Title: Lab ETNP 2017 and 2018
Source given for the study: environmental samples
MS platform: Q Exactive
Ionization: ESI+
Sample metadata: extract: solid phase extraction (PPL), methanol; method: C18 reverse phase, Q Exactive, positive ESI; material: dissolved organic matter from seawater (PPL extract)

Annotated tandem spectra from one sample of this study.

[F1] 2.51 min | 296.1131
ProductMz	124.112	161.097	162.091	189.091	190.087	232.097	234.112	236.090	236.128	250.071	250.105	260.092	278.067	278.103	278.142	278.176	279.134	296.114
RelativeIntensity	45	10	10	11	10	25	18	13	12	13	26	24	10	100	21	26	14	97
annotation	C8H14N+	C11H13O+	C10H12NO+	C12H13O2+	C11H12NO2+	C13H14NO3+ (CH2O2 + H2O lost)	C13H16NO3+ (CH2O3 lost)	-	-	C12H12NO5+ (C2H6O lost)	-	C14H14NO4+ (2 H2O lost)	-	C14H16NO5+ (H2O lost)	-	-	-	C14H18NO6+ (precursor)
Assignment: The ion is C14H18NO6+.

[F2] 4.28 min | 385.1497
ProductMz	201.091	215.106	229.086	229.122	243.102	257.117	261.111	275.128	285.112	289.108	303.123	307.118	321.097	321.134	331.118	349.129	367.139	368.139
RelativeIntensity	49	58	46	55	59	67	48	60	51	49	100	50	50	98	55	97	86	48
annotation	C13H13O2+	C14H15O2+	-	C15H17O2+	C15H15O3+	C16H17O3+	C15H17O4+	C16H19O4+	C17H17O4+	C16H17O5+ (C2H8O4 lost)	C17H19O5+ (CH6O4 lost)	C16H19O6+ (C2H6O3 lost)	C16H17O7+ (C2H8O2 lost)	C17H21O6+ (CH2O2 + H2O lost)	C18H19O6+ (3 H2O lost)	C18H21O7+ (2 H2O lost)	C18H23O8+ (H2O lost)	-
Assignment: C18H25O9+; most likely C18H24O9 as [M+H]+. No structure assigned.

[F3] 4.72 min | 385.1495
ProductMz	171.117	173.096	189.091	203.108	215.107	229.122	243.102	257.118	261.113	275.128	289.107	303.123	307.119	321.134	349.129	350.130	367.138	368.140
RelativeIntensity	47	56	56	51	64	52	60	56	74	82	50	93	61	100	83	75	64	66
annotation	C13H15+	C12H13O+	C12H13O2+	C13H15O2+	C14H15O2+	C15H17O2+	C15H15O3+	C16H17O3+	C15H17O4+	C16H19O4+	C16H17O5+ (C2H8O4 lost)	C17H19O5+ (CH6O4 lost)	C16H19O6+ (C2H6O3 lost)	C17H21O6+ (CH2O2 + H2O lost)	C18H21O7+ (2 H2O lost)	-	-	-
Assignment: C18H25O9+; most likely C18H24O9 as [M+H]+. No structure assigned.

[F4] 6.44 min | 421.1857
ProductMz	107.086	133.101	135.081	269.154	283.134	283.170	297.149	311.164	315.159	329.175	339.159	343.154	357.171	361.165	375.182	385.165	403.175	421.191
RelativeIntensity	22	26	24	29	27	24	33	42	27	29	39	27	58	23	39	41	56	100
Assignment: No confident match or formula.

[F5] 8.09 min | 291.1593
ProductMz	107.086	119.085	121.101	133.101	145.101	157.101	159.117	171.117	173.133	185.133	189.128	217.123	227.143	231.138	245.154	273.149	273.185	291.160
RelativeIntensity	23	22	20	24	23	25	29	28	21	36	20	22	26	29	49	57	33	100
annotation	C8H11+	C9H11+	C9H13+	C10H13+	C11H13+	C12H13+	C12H15+	C13H15+	C13H17+	C14H17+	C13H17O+	C14H17O2+ (C3H6O2 lost)	C16H19O+ (CH2O2 + H2O lost)	C15H19O2+ (C2H4O2 lost)	C16H21O2+ (CH2O2 lost)	C17H21O3+ (H2O lost)	-	C17H23O4+ (precursor)
Assignment: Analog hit: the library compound | CC(C(=O)O)=C1CCC2(C)CCC(=O)C(C)C2C1=O | [M+H]+ | delta +26.0157 | +C2H2. Ion C17H23O4+, neutral C17H22O4. The formula is firmer than the structure.

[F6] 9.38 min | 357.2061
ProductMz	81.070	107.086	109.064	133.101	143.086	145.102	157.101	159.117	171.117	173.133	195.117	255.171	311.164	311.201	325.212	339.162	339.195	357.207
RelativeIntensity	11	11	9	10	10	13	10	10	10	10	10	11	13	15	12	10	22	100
annotation	C6H9+	C8H11+	C7H9O+	C10H13+	C11H11+	C11H13+	C12H13+	C12H15+	C13H15+	C13H17+	C15H15+	-	C20H23O3+ (C2H6O lost)	C21H27O2+ (CH2O2 lost)	-	-	C22H27O3+ (H2O lost)	C22H29O4+ (precursor)
Assignment: The ion is C22H29O4+.

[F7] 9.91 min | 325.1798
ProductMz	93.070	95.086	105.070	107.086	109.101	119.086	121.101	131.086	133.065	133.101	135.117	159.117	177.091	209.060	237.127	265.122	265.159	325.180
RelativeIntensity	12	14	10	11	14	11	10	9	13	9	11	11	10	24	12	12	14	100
annotation	C7H9+	C7H11+	C8H9+	C8H11+	C8H13+	C9H11+	C9H13+	C10H11+	C9H9O+	C10H13+	C10H15+	C12H15+	C11H13O2+	C14H9O2+	C17H17O+ (C4H8O2 lost)	C18H17O2+ (C3H8O lost)	C19H21O+ (C2H4O2 lost)	C21H25O3+ (precursor)
Assignment: The ion is C21H25O3+.

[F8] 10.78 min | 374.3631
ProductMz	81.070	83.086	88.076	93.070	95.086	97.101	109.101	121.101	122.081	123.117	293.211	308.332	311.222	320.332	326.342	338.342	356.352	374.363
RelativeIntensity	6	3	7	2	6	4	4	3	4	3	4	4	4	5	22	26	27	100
annotation	C6H9+	C6H11+	C4H10NO+	C7H9+	C7H11+	C7H13+	C8H13+	C9H13+	C4H12NO3+	C9H15+	-	C21H42N+ (CH6O3 lost)	-	C22H42N+ (3 H2O lost)	C21H44NO+ (CH4O2 lost)	C22H44NO+ (2 H2O lost)	C22H46NO2+ (H2O lost)	C22H48NO3+ (precursor)
Assignment: C22H48NO3+; most likely C22H47NO3 as [M+H]+. No structure assigned.
